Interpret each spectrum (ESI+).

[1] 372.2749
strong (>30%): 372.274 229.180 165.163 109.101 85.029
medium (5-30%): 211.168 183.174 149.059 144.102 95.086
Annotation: Lipid: CAR 13:1;O (C20H37NO5, [M+H]+). Only the carbons, unsaturation and extra oxygens of the chain are known. Retention time: 4.4 min.
Peak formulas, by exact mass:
  85.029 C4H5O2+
  95.086 C7H11+
  109.101 C8H13+
  144.102 C7H14NO2+
  149.059 C9H9O2+
  165.163 C12H21+
  183.174 C12H23O+ loss of C8H15NO4
  211.168 C13H23O2+ loss of C7H15NO3
  229.180 C13H25O3+ loss of C7H13NO2
  372.274 C20H38NO5+ precursor

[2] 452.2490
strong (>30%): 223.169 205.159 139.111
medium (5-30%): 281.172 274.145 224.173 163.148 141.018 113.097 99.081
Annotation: Likely formula C20H34O10 ([M+NH4]+, ion C20H38NO10+). Retention time: 4.1 min.
Peak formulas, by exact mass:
  99.081 C6H11O+
  113.097 C7H13O+
  139.111 C9H15O+
  141.018 C6H5O4+
  163.148 C12H19+
  205.159 C14H21O+
  223.169 C14H23O2+

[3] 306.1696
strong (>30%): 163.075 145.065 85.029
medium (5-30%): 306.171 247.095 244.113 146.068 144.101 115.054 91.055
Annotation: The ion is C17H24NO4+. Retention time: 3.8 min.
Peak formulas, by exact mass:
  85.029 C4H5O2+
  91.055 C7H7+
  115.054 C9H7+ loss of C8H17NO4
  144.101 C7H14NO2+ loss of C10H10O2
  145.065 C10H9O+ loss of C7H15NO3
  163.075 C10H11O2+ loss of C7H13NO2
  247.095 C14H15O4+ loss of C3H9N
  306.171 C17H24NO4+ precursor

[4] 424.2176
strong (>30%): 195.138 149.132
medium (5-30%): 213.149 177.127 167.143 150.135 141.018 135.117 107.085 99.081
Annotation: Likely formula C18H30O10 ([M+NH4]+, ion C18H34NO10+). Retention time: 3.6 min.
Peak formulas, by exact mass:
  99.081 C6H11O+
  107.085 C8H11+
  135.117 C10H15+
  141.018 C6H5O4+
  149.132 C11H17+
  167.143 C11H19O+
  177.127 C12H17O+
  195.138 C12H19O2+
  213.149 C12H21O3+

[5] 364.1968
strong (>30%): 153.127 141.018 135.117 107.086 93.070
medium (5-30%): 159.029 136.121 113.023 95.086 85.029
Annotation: Likely formula C16H26O8 ([M+NH4]+, ion C16H30NO8+). Class: Organooxygen compounds. Retention time: 3.5 min.
Peak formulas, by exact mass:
  85.029 C4H5O2+
  93.070 C7H9+
  95.086 C7H11+
  107.086 C8H11+
  113.023 C5H5O3+
  135.117 C10H15+
  141.018 C6H5O4+
  153.127 C10H17O+
  159.029 C6H7O5+

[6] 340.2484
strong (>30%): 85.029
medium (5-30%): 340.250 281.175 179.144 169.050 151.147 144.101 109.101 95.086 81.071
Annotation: acylcarnitine; CAR 12:2; C19H33NO4; [M+H]+. Double-bond position and branching are not determined. Retention time: 4.9 min.
Peak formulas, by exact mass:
  81.071 C6H9+
  85.029 C4H5O2+
  95.086 C7H11+
  109.101 C8H13+
  144.101 C7H14NO2+ loss of C12H20O2
  151.147 C11H19+ loss of C8H15NO4
  169.050 C8H9O4+ loss of C11H25N
  179.144 C12H19O+ loss of C7H15NO3
  281.175 C16H25O4+ loss of C3H9N
  340.250 C19H34NO4+ precursor

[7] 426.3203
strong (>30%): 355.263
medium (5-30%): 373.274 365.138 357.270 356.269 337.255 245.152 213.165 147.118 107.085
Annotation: Tentative: cholic acid (C24H40O5, [M+NH4]+), CC(CCC(=O)O)C1CCC2C3C(O)CC4CC(O)CCC4(C)C3CC(O)C12C, or a close isomer. Retention time: 5.2 min.
Peak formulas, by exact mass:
  107.085 C8H11+
  147.118 C11H15+
  213.165 C16H21+
  337.255 C24H33O+ loss of H11NO4
  355.263 C24H35O2+ loss of H9NO3
  373.274 C24H37O3+ loss of 2 H2O + NH3

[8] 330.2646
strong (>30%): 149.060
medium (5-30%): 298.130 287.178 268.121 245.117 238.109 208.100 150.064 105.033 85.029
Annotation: The ion is C18H36NO4+. Class: Fatty Acyls. Retention time: 5.1 min.
Peak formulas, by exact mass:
  85.029 C4H5O2+
  105.033 C7H5O+
  149.060 C9H9O2+ loss of C9H27NO2

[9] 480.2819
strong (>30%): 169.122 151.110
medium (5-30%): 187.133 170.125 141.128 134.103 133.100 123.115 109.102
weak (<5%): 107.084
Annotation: Likely formula C22H38O10 ([M+NH4]+, ion C22H42NO10+). Class: Fatty Acyls. Retention time: 5.9 min.
Peak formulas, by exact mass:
  107.084 C8H11+
  109.102 C8H13+
  133.100 C10H13+
  141.128 C9H17O+
  151.110 C10H15O+
  169.122 C10H17O2+
  187.133 C10H19O3+

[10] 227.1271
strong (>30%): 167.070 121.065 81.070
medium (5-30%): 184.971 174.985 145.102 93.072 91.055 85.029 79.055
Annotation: The ion is C12H19O4+. May be an in-source fragment. Retention time: 3.7 min.
Peak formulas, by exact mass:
  79.055 C6H7+ loss of C6H12O4
  81.070 C6H9+ loss of C6H10O4
  85.029 C4H5O2+ loss of C8H14O2
  91.055 C7H7+ loss of C5H12O4
  93.072 C7H9+ loss of C5H10O4
  121.065 C8H9O+ loss of C4H10O3
  145.102 C11H13+ loss of CH6O4
  167.070 C9H11O3+ loss of C3H8O

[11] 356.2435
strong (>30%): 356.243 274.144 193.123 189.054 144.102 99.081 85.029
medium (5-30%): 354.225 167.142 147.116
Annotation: CAR 12:2;O, C19H33NO5, [M+H]+; acylcarnitine by its class-specific fragments. The places of the oxygens and of any double bond are not determined. Retention time: 4.1 min.
Peak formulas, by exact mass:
  85.029 C4H5O2+
  99.081 C6H11O+
  144.102 C7H14NO2+
  147.116 C11H15+
  167.142 C11H19O+ loss of C8H15NO4
  189.054 C11H9O3+ loss of C8H25NO2
  193.123 C12H17O2+ loss of C7H17NO3
  356.243 C19H34NO5+ precursor

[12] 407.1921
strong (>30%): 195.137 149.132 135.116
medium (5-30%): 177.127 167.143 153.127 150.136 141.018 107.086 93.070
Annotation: Likely formula C18H30O10 ([M+H]+, ion C18H31O10+). Retention time: 3.6 min.
Peak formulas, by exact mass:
  93.070 C7H9+
  107.086 C8H11+
  135.116 C10H15+
  141.018 C6H5O4+
  149.132 C11H17+
  153.127 C10H17O+
  167.143 C11H19O+
  177.127 C12H17O+
  195.137 C12H19O2+

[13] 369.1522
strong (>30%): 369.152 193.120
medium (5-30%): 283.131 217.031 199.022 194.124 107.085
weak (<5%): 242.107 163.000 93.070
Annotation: Likely formula C16H26O8 ([M+Na]+, ion C16H26NaO8+). Retention time: 3.5 min.
Peak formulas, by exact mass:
  107.085 C8H11+
  163.000 C6H4NaO4+
  193.120 C10H18NaO2+ loss of C6H8O6
  369.152 C16H26NaO8+ precursor

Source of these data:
Organism: Homo sapiens
Mass spectrometer: impact
Material: Urine
Method: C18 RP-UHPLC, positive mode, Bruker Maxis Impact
Clinical group: non-type 1 diabetes
Dataset: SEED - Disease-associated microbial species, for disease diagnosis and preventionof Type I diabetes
